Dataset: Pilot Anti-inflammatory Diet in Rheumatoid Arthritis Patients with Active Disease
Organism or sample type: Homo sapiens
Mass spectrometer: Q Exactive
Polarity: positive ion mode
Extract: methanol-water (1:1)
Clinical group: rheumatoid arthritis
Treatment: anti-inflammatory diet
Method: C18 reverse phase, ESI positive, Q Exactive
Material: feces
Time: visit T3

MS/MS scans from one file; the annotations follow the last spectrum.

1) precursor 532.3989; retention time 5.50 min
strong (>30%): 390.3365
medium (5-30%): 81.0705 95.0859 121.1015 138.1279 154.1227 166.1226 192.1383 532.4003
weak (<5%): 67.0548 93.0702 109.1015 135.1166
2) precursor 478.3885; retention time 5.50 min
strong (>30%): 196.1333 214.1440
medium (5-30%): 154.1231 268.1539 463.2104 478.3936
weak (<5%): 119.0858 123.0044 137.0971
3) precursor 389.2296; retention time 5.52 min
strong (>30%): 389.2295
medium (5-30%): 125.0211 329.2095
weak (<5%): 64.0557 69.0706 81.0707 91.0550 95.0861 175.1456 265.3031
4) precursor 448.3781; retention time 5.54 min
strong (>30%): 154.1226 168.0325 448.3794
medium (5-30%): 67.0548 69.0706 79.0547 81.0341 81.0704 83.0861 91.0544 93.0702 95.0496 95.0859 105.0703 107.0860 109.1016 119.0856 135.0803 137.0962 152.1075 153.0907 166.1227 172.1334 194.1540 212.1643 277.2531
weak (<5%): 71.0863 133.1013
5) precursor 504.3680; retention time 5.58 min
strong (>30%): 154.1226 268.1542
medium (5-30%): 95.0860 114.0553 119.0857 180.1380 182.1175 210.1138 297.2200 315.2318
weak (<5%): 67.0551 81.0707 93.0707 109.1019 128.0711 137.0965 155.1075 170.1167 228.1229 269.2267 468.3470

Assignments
1 (532.3989): Ion formula C32H54NO5+; adduct and structure open. Estimated probability 0.95.
2 (478.3885): Best ion formula, uncertain: C29H52NO4+.
3 (389.2296): Likely formula C21H34O5 ([M+Na]+, ion C21H34NaO5+).
4 (448.3781): Ion formula C28H50NO3+; adduct and structure open. Class: Carboxylic acids and derivatives. Estimated probability 0.99.
5 (504.3680): Ion formula C30H50NO5+; adduct and structure open. Estimated probability 0.98.
